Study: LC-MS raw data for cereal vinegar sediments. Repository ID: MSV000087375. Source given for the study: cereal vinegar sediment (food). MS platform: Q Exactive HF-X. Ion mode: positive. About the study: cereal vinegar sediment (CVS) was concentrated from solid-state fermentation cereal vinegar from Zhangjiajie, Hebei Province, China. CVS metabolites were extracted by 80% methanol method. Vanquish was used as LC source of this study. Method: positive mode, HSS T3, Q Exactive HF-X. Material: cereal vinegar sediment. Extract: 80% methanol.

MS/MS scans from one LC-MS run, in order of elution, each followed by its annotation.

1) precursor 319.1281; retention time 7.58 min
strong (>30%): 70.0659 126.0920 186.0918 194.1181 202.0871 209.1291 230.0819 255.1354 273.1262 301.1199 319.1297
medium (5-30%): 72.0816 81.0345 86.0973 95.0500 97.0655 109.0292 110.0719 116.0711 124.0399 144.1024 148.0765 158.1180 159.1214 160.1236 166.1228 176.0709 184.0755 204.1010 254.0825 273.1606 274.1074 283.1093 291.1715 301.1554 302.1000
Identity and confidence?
Formula only (level 4): C16H18N2O5, [M+H]+.
Peaks: 319.1297 C16H19N2O5+ precursor; 301.1199 C16H17N2O4+ loss of H2O; 283.1093 C16H15N2O3+ loss of 2 H2O; 254.0825 C15H12NO3+ loss of CH7NO2; 230.0819 C13H12NO3+ loss of C3H7NO2; 202.0871 C12H12NO2+; 194.1181 C11H16NO2+; 186.0918 C12H12NO+; 176.0709 C10H10NO2+; 166.1228 C10H16NO+; 148.0765 C9H10NO+; 144.1024 C7H14NO2+; 126.0920 C7H12NO+; 124.0399 C6H6NO2+; 116.0711 C5H10NO2+; 109.0292 C6H5O2+; 97.0655 C6H9O+; 95.0500 C6H7O+; 86.0973 C5H12N+; 81.0345 C5H5O+; 72.0816 C4H10N+; 70.0659 C4H8N+

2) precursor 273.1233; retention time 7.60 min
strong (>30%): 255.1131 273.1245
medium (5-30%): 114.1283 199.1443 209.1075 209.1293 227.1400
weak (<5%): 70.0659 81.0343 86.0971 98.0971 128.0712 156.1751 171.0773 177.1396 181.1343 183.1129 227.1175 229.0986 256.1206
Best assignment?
Composition C15H17N2O3+; not identified further.
Peaks: 273.1245 C15H17N2O3+ precursor; 255.1131 C15H15N2O2+ loss of H2O; 209.1075 C14H13N2+ loss of CH2O2 + H2O; 128.0712 C6H10NO2+

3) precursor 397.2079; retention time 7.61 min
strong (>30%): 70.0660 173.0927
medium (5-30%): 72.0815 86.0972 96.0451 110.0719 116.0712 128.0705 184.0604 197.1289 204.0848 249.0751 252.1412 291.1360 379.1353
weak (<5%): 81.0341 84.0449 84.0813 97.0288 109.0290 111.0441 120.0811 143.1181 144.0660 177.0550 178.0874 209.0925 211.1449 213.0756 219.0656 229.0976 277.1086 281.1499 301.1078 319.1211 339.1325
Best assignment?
Likely formula C18H28N4O6 ([M+H]+, ion C18H29N4O6+).
Peaks: 291.1360 C15H19N2O4+; 277.1086 C15H17O5+; 197.1289 C10H17N2O2+; 184.0604 C8H10NO4+; 178.0874 C10H12NO2+; 177.0550 C10H9O3+; 173.0927 C7H13N2O3+; 128.0705 C6H10NO2+; 116.0712 C5H10NO2+; 110.0719 C5H8N3+; 96.0451 C5H6NO+; 86.0972 C5H12N+; 84.0449 C4H6NO+; 81.0341 C5H5O+; 72.0815 C4H10N+; 70.0660 C4H8N+

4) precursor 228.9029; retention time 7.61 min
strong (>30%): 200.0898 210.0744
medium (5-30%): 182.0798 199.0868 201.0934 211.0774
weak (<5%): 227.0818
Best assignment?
No annotation.

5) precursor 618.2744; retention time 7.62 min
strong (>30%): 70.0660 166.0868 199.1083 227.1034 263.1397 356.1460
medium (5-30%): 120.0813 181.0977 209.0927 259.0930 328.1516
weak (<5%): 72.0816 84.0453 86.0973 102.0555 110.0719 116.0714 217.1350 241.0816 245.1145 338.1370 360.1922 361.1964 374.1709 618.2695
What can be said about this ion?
Likely formula C29H39N5O10 ([M+H]+, ion C29H40N5O10+).
Peaks: 356.1460 C15H22N3O7+; 328.1516 C14H22N3O6+; 263.1397 C14H19N2O3+; 259.0930 C10H15N2O6+; 227.1034 C10H15N2O4+; 209.0927 C10H13N2O3+; 199.1083 C9H15N2O3+; 181.0977 C9H13N2O2+; 166.0868 C9H12NO2+; 120.0813 C8H10N+; 70.0660 C4H8N+

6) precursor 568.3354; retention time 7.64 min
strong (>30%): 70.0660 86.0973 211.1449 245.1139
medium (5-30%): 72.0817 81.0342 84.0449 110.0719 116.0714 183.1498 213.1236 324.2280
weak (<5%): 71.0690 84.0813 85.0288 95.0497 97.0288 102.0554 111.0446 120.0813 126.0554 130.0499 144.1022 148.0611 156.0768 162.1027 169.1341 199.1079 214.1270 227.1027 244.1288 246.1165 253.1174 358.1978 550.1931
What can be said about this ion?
Likely formula C27H45N5O8 ([M+H]+, ion C27H46N5O8+).
Peaks: 245.1139 C10H17N2O5+; 213.1236 C10H17N2O3+; 211.1449 C11H19N2O2+; 183.1498 C10H19N2O+; 116.0714 C5H10NO2+; 110.0719 C5H8N3+; 102.0554 C4H8NO2+; 86.0973 C5H12N+; 84.0813 C5H10N+; 84.0449 C4H6NO+; 81.0342 C5H5O+; 72.0817 C4H10N+; 70.0660 C4H8N+

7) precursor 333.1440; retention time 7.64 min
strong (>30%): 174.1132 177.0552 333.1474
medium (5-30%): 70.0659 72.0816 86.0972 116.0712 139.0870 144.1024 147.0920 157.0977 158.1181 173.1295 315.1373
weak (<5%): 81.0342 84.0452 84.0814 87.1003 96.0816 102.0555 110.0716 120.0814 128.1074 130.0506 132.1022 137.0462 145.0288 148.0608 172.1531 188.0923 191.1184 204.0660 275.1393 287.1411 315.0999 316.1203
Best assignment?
Ion formula probably C17H21N2O5+.
Peaks: 333.1474 C17H21N2O5+ precursor; 275.1393 C15H19N2O3+ loss of C2H2O2; 177.0552 C10H9O3+; 174.1132 C8H16NO3+; 158.1181 C8H16NO2+; 157.0977 C7H13N2O2+; 147.0920 C9H11N2+; 144.1024 C7H14NO2+; 139.0870 C7H11N2O+; 116.0712 C5H10NO2+; 96.0816 C6H10N+; 86.0972 C5H12N+; 81.0342 C5H5O+; 72.0816 C4H10N+; 70.0659 C4H8N+

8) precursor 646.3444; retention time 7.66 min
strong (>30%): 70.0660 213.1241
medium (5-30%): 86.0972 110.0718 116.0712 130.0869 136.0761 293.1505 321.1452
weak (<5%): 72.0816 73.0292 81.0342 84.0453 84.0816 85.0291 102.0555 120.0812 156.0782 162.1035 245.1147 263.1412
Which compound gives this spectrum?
Composition C32H48N5O9+; not identified further.
Peaks: 321.1452 C16H21N2O5+; 293.1505 C15H21N2O4+; 213.1241 C10H17N2O3+; 136.0761 C8H10NO+; 130.0869 C6H12NO2+; 116.0712 C5H10NO2+; 110.0718 C5H8N3+; 86.0972 C5H12N+; 72.0816 C4H10N+; 70.0660 C4H8N+

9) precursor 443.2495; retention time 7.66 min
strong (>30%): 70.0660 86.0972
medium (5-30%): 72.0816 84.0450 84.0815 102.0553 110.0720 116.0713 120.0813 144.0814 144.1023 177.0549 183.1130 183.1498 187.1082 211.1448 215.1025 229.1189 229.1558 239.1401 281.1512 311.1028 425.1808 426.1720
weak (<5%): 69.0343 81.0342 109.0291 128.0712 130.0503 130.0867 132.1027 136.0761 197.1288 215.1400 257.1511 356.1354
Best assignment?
Likely formula C20H34N4O7 ([M+H]+, ion C20H35N4O7+).
Peaks: 281.1512 C14H21N2O4+; 239.1401 C12H19N2O3+; 229.1558 C11H21N2O3+; 229.1189 C10H17N2O4+; 215.1400 C10H19N2O3+; 211.1448 C11H19N2O2+; 197.1288 C10H17N2O2+; 187.1082 C8H15N2O3+; 183.1498 C10H19N2O+; 183.1130 C9H15N2O2+; 177.0549 C10H9O3+; 144.1023 C7H14NO2+; 144.0814 C10H10N+; 136.0761 C8H10NO+; 132.1027 C6H14NO2+; 128.0712 C6H10NO2+; 120.0813 C8H10N+; 116.0713 C5H10NO2+; 110.0720 C5H8N3+; 102.0553 C4H8NO2+; 86.0972 C5H12N+; 84.0815 C5H10N+; 84.0450 C4H6NO+; 81.0342 C5H5O+; 72.0816 C4H10N+; 70.0660 C4H8N+

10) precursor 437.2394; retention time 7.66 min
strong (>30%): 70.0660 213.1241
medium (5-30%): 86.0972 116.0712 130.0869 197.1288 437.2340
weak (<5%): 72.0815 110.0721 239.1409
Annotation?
Likely formula C21H32N4O6 ([M+H]+, ion C21H33N4O6+). Class: Polypeptides.
Peaks: 213.1241 C10H17N2O3+; 197.1288 C10H17N2O2+; 130.0869 C6H12NO2+; 116.0712 C5H10NO2+; 86.0972 C5H12N+; 70.0660 C4H8N+
Candidates for C21H32N4O6 [M+H]+, with the chance of each: 0.07 CCC(C)C(NC(=O)C1CCC(=O)N1)C(=O)N1CCCC1C(=O)N1CCCC1C(=O)O (in silico); 0.04 CC(C)CC(NC(=O)C1CCC(=O)N1)C(=O)N1CCCC1C(=O)N1CCCC1C(=O)O (in silico); 0.89 something else

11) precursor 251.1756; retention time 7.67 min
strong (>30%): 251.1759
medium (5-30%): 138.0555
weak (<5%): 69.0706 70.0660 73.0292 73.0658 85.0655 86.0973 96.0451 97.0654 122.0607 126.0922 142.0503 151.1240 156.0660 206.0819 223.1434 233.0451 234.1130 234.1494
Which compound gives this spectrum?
Ion formula probably C14H23N2O2+.
Peaks: 251.1759 C14H23N2O2+ precursor; 234.1494 C14H20NO2+ loss of NH3; 138.0555 C7H8NO2+; 126.0922 C7H12NO+; 122.0607 C7H8NO+; 97.0654 C6H9O+; 96.0451 C5H6NO+; 86.0973 C5H12N+; 85.0655 C5H9O+; 73.0658 C4H9O+; 70.0660 C4H8N+; 69.0706 C5H9+

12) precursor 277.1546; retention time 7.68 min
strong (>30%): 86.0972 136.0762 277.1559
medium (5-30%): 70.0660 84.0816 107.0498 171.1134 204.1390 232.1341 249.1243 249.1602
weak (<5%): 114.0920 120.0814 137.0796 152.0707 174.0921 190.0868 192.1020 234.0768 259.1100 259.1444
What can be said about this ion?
[M+H]+ of C15H20N2O3. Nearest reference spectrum Cyclo(Tyr-Leu), CC(C)CC1NC(=O)C(Cc2ccc(O)cc2)NC1=O; the fit is partial, so an isomer is as likely. Belongs to Carboxylic acids and derivatives.
Peaks: 277.1559 C15H21N2O3+ precursor; 249.1602 C14H21N2O2+ loss of CO; 232.1341 C14H18NO2+ loss of CH3NO; 171.1134 C8H15N2O2+; 136.0762 C8H10NO+; 107.0498 C7H7O+; 86.0972 C5H12N+

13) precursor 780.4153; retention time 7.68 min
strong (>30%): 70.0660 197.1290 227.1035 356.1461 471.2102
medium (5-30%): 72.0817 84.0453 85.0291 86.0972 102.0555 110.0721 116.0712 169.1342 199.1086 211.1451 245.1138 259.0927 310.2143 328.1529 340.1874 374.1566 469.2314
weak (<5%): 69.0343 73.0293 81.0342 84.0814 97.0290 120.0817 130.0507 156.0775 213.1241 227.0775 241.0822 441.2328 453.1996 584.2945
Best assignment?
Likely formula C36H57N7O12 ([M+H]+, ion C36H58N7O12+). Class: Polypeptides.
Peaks: 584.2945 C26H42N5O10+; 471.2102 C20H31N4O9+; 340.1874 C16H26N3O5+; 310.2143 C16H28N3O3+; 259.0927 C10H15N2O6+; 245.1138 C10H17N2O5+; 227.1035 C10H15N2O4+; 211.1451 C11H19N2O2+; 199.1086 C9H15N2O3+; 197.1290 C10H17N2O2+; 169.1342 C9H17N2O+; 116.0712 C5H10NO2+; 110.0721 C5H8N3+; 102.0555 C4H8NO2+; 97.0290 C5H5O2+; 86.0972 C5H12N+; 85.0291 C4H5O2+; 84.0453 C4H6NO+; 81.0342 C5H5O+; 73.0293 C3H5O2+; 72.0817 C4H10N+; 70.0660 C4H8N+

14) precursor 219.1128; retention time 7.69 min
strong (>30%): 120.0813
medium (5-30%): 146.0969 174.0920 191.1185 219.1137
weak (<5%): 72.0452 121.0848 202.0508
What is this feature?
Composition C12H15N2O2+; not identified further. Class: Carboxylic acids and derivatives.
Peaks: 219.1137 C12H15N2O2+ precursor; 191.1185 C11H15N2O+ loss of CO; 174.0920 C11H12NO+ loss of CH3NO; 146.0969 C10H12N+ loss of C2H3NO2; 120.0813 C8H10N+ loss of C4H5NO2

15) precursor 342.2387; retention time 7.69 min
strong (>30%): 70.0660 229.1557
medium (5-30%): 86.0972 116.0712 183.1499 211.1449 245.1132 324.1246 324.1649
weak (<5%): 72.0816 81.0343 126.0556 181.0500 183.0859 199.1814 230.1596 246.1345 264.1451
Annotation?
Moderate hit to diprotin A, CCC(C)C(N)C(=O)N1CCCC1C(=O)NC(C(=O)O)C(C)CC; C17H31N3O4 as [M+H]+. The formula is firmer than the structure. Belongs to Carboxylic acids and derivatives.
Peaks: 229.1557 C11H21N2O3+; 211.1449 C11H19N2O2+; 183.1499 C10H19N2O+; 126.0556 C6H8NO2+; 116.0712 C5H10NO2+; 86.0972 C5H12N+; 72.0816 C4H10N+; 70.0660 C4H8N+

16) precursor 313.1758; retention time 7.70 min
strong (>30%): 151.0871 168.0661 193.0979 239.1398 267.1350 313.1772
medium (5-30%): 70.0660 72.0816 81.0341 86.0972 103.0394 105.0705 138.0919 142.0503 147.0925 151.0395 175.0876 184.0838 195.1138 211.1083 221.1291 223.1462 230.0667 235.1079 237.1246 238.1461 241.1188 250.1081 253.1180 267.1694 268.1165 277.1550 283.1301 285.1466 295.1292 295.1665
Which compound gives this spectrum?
Composition C15H25N2O5+; not identified further.
Peaks: 313.1772 C15H25N2O5+ precursor; 295.1665 C15H23N2O4+ loss of H2O; 285.1466 C13H21N2O5+ loss of C2H4; 283.1301 C13H19N2O5+ loss of C2H6; 277.1550 C15H21N2O3+ loss of 2 H2O; 267.1350 C13H19N2O4+ loss of C2H6O; 250.1081 C13H16NO4+ loss of C2H9NO; 241.1188 C11H17N2O4+ loss of C4H8O; 239.1398 C12H19N2O3+ loss of C3H6O2; 237.1246 C12H17N2O3+ loss of C3H8O2; 235.1079 C12H15N2O3+ loss of C3H10O2; 221.1291 C12H17N2O2+ loss of C3H8O3; 211.1083 C10H15N2O3+; 195.1138 C10H15N2O2+; 193.0979 C10H13N2O2+; 168.0661 C8H10NO3+; 151.0871 C8H11N2O+; 151.0395 C8H7O3+; 147.0925 C9H11N2+; 142.0503 C6H8NO3+; 138.0919 C8H12NO+; 105.0705 C8H9+; 103.0394 C4H7O3+; 86.0972 C5H12N+; 81.0341 C5H5O+; 72.0816 C4H10N+; 70.0660 C4H8N+

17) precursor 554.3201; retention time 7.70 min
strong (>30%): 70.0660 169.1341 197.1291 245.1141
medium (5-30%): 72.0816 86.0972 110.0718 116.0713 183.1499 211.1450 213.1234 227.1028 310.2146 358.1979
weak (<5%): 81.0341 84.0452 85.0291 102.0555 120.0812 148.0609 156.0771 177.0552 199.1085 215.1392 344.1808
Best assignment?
Likely formula C26H43N5O8 ([M+H]+, ion C26H44N5O8+). Class: Polypeptides.
Peaks: 358.1979 C16H28N3O6+; 310.2146 C16H28N3O3+; 245.1141 C10H17N2O5+; 227.1028 C10H15N2O4+; 213.1234 C10H17N2O3+; 211.1450 C11H19N2O2+; 197.1291 C10H17N2O2+; 183.1499 C10H19N2O+; 169.1341 C9H17N2O+; 116.0713 C5H10NO2+; 110.0718 C5H8N3+; 86.0972 C5H12N+; 72.0816 C4H10N+; 70.0660 C4H8N+

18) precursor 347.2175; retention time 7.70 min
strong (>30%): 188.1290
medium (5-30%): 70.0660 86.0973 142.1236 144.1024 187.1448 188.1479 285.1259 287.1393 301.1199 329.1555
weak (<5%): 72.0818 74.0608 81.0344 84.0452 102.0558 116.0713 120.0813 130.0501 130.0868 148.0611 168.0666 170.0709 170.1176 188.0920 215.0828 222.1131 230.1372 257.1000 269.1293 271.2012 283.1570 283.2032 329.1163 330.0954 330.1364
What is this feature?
Likely formula C16H30N2O6 ([M+H]+, ion C16H31N2O6+). Class: Carboxylic acids and derivatives.
Peaks: 188.1290 C9H18NO3+; 187.1448 C9H19N2O2+; 144.1024 C7H14NO2+; 142.1236 C8H16NO+; 86.0973 C5H12N+; 72.0818 C4H10N+; 70.0660 C4H8N+
